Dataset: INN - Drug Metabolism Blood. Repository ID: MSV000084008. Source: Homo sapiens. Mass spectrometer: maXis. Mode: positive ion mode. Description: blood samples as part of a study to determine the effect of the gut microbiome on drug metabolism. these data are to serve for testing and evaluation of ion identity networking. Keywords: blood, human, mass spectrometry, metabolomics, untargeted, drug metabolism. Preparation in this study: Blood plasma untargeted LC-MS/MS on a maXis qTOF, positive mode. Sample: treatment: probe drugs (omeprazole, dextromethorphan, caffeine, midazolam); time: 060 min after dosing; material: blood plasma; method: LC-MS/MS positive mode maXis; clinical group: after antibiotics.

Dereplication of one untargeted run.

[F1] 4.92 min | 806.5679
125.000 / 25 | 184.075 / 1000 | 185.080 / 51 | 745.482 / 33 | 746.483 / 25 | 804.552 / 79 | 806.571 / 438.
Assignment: Lipid: PC 38:6 (C46H80NO8P, [M+H]+).

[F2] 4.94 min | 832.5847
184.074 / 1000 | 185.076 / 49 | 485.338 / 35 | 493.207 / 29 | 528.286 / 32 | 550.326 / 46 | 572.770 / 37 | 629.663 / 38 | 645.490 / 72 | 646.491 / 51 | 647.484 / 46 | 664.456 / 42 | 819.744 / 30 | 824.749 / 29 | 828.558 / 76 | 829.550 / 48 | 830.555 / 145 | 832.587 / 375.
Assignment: phosphatidylcholine; PC 40:7; C48H82NO8P; [M+H]+. Only the total of carbons and double bonds is known.
Annotated peaks: 550.326 = C30H49NO6P+ | 645.490 = C36H70O7P+ (C12H13NO lost) | 646.491 = C39H69NO4P+ (C9H14O4 lost) | 832.587 = precursor

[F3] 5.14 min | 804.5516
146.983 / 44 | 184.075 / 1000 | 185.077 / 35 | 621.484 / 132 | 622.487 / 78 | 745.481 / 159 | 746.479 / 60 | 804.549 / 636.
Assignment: Ion formula C44H80NNaO8P+; adduct and structure open. Likely class: Glycerophospholipids.
Annotated peaks: 745.481 = C41H71NaO8P+ (C3H9N lost) | 746.479 = C40H70NNaO8P+ (C4H10 lost) | 804.549 = precursor

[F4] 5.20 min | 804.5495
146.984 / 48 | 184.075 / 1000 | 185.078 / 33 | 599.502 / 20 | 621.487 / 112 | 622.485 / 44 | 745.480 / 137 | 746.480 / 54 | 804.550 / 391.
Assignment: Ion formula C44H80NNaO8P+; adduct and structure open. Likely class: Glycerophospholipids.
Annotated peaks: 146.984 = C4H4O4P+ | 745.480 = C41H71NaO8P+ (C3H9N lost) | 746.480 = C40H70NNaO8P+ (C4H10 lost) | 804.550 = precursor

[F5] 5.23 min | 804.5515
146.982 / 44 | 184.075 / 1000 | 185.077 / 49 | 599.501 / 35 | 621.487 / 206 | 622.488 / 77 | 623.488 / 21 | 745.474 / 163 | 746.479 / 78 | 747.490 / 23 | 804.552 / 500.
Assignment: Ion formula C44H80NNaO8P+; adduct and structure open. Likely class: Glycerophospholipids.
Annotated peaks: 745.474 = C41H71NaO8P+ (C3H9N lost) | 804.552 = precursor

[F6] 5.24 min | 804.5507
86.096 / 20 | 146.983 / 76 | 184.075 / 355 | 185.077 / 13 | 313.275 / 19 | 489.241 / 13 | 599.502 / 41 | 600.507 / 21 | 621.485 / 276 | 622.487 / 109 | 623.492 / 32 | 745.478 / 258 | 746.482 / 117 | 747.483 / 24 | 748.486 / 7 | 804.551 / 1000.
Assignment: Ion formula C44H80NNaO8P+; adduct and structure open. Likely class: Glycerophospholipids.
Annotated peaks: 86.096 = C5H12N+ | 313.275 = C19H37O3+ | 745.478 = C41H71NaO8P+ (C3H9N lost) | 804.551 = precursor

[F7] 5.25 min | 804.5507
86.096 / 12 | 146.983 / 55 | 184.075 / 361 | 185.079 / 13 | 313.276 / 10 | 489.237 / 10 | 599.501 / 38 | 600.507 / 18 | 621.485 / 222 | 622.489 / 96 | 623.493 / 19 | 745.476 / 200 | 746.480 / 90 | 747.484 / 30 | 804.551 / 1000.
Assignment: Ion formula C44H80NNaO8P+; adduct and structure open. Likely class: Glycerophospholipids.
Annotated peaks: 745.476 = C41H71NaO8P+ (C3H9N lost) | 804.551 = precursor

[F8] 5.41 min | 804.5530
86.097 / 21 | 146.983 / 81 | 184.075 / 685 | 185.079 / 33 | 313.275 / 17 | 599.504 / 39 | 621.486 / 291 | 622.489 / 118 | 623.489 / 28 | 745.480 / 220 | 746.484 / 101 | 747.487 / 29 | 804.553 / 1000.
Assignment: Ion formula C44H80NNaO8P+; adduct and structure open. Likely class: Glycerophospholipids.
Annotated peaks: 745.480 = C41H71NaO8P+ (C3H9N lost) | 804.553 = precursor

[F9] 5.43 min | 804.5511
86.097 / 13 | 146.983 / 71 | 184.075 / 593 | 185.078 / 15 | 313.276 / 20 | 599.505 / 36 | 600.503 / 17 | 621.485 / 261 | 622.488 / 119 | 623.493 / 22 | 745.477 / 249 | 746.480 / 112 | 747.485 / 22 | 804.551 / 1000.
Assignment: Ion formula C44H80NNaO8P+; adduct and structure open. Likely class: Glycerophospholipids.
Annotated peaks: 745.477 = C41H71NaO8P+ (C3H9N lost) | 804.551 = precursor

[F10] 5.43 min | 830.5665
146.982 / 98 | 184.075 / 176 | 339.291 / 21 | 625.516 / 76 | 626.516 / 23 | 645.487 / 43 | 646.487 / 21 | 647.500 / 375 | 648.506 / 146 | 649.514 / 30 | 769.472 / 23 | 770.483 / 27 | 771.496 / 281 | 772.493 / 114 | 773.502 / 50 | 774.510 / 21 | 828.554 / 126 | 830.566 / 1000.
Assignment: Lipid PC 38:5 (C46H82NO8P, [M+Na]+); chains and positions are not fixed.
Annotated peaks: 771.496 = C43H73NaO8P+ (C3H9N lost) | 772.493 = C42H72NNaO8P+ (C4H10 lost) | 774.510 = C42H74NNaO8P+ (C4H8 lost) | 830.566 = precursor

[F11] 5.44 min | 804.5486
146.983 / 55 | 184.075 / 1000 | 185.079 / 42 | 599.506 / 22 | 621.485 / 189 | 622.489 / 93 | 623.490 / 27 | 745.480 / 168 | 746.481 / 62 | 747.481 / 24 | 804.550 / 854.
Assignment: Ion formula C44H80NNaO8P+; adduct and structure open. Likely class: Glycerophospholipids.
Annotated peaks: 745.480 = C41H71NaO8P+ (C3H9N lost) | 804.550 = precursor

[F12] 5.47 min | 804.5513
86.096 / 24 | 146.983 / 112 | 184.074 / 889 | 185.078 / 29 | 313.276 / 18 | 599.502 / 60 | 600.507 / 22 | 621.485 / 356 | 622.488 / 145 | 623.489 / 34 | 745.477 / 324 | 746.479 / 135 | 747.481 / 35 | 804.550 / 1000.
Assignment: Ion formula C44H80NNaO8P+; adduct and structure open. Likely class: Glycerophospholipids.
Annotated peaks: 745.477 = C41H71NaO8P+ (C3H9N lost) | 804.550 = precursor

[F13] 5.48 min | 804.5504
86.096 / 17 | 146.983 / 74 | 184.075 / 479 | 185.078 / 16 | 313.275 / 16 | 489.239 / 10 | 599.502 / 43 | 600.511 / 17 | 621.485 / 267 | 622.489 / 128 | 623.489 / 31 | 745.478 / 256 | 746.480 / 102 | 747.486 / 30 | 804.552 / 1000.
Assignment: Ion formula C44H80NNaO8P+; adduct and structure open. Likely class: Glycerophospholipids.
Annotated peaks: 745.478 = C41H71NaO8P+ (C3H9N lost) | 804.552 = precursor

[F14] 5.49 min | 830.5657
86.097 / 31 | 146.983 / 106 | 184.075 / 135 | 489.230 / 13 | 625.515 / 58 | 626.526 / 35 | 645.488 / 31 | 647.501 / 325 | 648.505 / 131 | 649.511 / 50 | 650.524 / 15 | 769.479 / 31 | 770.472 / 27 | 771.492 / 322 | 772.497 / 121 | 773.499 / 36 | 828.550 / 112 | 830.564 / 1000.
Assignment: Lipid PC 38:5 (C46H82NO8P, [M+Na]+); chains and positions are not fixed.
Annotated peaks: 86.097 = C5H12N+ | 771.492 = C43H73NaO8P+ (C3H9N lost) | 830.564 = precursor

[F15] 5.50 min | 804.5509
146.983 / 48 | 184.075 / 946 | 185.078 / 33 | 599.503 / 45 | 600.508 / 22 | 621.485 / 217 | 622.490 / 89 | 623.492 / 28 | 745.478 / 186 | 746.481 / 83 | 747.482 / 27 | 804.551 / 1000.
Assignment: Ion formula C44H80NNaO8P+; adduct and structure open. Likely class: Glycerophospholipids.
Annotated peaks: 745.478 = C41H71NaO8P+ (C3H9N lost) | 804.551 = precursor

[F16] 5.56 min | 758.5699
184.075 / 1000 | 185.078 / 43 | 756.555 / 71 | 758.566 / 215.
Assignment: phosphatidylcholine; PC 34:2; C42H80NO8P; [M+H]+. Only the total of carbons and double bonds is known.

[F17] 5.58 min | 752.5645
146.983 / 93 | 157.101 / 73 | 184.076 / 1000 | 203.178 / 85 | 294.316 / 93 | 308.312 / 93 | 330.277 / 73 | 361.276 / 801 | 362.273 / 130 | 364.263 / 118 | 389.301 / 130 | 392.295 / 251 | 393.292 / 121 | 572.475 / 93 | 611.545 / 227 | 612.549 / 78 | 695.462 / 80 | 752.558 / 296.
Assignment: Ion formula C43H79NO7P+; adduct and structure open. Likely class: Glycerophospholipids.
Annotated peaks: 146.983 = C4H4O4P+ | 157.101 = C12H13+ | 184.076 = C12H10NO+ | 203.178 = C15H23+ | 294.316 = C20H40N+ | 361.276 = C23H37O3+ | 572.475 = C33H67NO4P+ (C10H12O3 lost) | 611.545 = C41H71O3+ (C2H8NO4P lost) | 752.558 = precursor

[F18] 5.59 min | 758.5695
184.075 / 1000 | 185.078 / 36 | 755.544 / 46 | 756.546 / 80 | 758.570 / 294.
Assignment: Lipid: PC 34:2 (C42H80NO8P, [M+H]+).

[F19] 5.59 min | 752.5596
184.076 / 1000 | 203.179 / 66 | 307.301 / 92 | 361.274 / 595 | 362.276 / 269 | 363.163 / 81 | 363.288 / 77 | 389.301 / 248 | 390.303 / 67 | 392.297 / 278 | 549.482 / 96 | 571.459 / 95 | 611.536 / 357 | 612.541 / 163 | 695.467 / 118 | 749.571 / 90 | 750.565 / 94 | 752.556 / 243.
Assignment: Ion formula C43H79NO7P+; adduct and structure open. Likely class: Glycerophospholipids.
Annotated peaks: 184.076 = C12H10NO+ | 203.179 = C15H23+ | 307.301 = C21H39O+ | 361.274 = C23H37O3+ | 363.288 = C23H39O3+ | 611.536 = C41H71O3+ (C2H8NO4P lost) | 752.556 = precursor

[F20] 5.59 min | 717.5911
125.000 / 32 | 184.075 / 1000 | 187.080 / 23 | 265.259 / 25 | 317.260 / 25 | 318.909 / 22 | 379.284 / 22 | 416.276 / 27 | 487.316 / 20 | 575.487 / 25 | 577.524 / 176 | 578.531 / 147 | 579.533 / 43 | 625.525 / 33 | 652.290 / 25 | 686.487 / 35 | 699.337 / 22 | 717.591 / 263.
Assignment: Level 3: SM 35:1;O2 | C40H81N2O6P | [M+H]+.
Annotated peaks: 578.531 = C33H73NO4P+ (C7H9NO2 lost) | 717.591 = precursor

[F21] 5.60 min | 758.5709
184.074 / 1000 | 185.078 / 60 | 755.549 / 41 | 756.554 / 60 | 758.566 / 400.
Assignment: Fragments are those of a phosphatidylcholine. Mass fits PC 34:2, C42H80NO8P, as [M+H]+.

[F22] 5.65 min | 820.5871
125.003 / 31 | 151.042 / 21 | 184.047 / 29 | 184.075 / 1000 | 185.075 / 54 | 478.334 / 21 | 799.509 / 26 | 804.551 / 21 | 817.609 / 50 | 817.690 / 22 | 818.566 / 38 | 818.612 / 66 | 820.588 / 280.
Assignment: Ion formula C47H83NO8P+; adduct and structure open. Likely class: Glycerophospholipids.

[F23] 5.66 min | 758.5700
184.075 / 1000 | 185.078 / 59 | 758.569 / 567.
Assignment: C42H81NO8P+; most likely C42H80NO8P as [M+H]+. No structure assigned. Likely class: Glycerophospholipids.

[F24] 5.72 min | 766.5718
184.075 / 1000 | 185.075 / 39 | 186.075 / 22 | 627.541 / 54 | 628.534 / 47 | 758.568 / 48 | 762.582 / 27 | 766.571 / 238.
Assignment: ether phosphatidylcholine; PC O-36:5; C44H80NO7P; [M+H]+. Sum composition; the individual chains are not resolved.

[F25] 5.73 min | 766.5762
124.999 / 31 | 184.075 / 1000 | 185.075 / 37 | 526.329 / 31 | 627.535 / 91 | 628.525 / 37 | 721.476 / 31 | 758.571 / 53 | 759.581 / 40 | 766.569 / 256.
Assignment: Lipid: PC O-36:5 (C44H80NO7P, [M+H]+). Sum composition; the individual chains are not resolved.
Annotated peaks: 627.535 = C41H71O4+ (C3H10NO3P lost) | 766.569 = precursor

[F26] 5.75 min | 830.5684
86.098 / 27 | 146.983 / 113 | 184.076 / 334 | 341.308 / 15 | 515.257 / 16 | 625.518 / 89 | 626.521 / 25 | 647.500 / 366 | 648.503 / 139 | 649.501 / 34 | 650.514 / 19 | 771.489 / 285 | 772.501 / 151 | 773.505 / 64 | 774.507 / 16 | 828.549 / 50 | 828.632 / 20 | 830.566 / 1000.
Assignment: Ion formula C46H82NNaO8P+; adduct and structure open. Likely class: Glycerophospholipids.
Annotated peaks: 86.098 = C5H12N+ | 184.076 = C12H10NO+ | 771.489 = C43H73NaO8P+ (C3H9N lost) | 830.566 = precursor

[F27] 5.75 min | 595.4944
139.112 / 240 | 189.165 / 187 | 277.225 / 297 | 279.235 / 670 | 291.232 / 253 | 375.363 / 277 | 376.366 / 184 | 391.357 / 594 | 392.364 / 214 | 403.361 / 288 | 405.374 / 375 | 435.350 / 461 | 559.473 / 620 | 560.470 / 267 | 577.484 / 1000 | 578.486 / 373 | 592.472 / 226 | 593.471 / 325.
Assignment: Best ion formula, uncertain: C36H67O6+.
Annotated peaks: 139.112 = C9H15O+ | 189.165 = C14H21+ | 279.235 = C18H31O2+ | 291.232 = C19H31O2+ | 375.363 = C26H47O+ | 391.357 = C26H47O2+ | 403.361 = C27H47O2+ (C9H20O4 lost) | 405.374 = C27H49O2+ (C9H18O4 lost) | 435.350 = C27H47O4+ (C9H20O2 lost) | 559.473 = C36H63O4+ (2 H2O lost) | 577.484 = C36H65O5+ (H2O lost)

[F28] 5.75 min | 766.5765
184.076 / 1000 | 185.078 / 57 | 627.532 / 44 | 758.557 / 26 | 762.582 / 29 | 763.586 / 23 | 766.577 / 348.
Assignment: ether phosphatidylcholine; PC O-36:5; C44H80NO7P; [M+H]+. Only the total of carbons and double bonds is known.

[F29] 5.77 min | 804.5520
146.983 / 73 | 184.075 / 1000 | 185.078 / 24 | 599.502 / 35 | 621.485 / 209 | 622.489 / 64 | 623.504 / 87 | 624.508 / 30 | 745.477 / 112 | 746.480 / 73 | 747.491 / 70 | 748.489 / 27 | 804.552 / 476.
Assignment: Lipid PC 38:7 (C46H78NO8P, [M+H]+); chains and positions are not fixed.
Annotated peaks: 146.983 = C4H4O4P+ | 745.477 = C43H70O8P+ (C3H9N lost) | 746.480 = C42H69NO8P+ (C4H10 lost) | 747.491 = C43H72O8P+ (C3H7N lost) | 804.552 = precursor
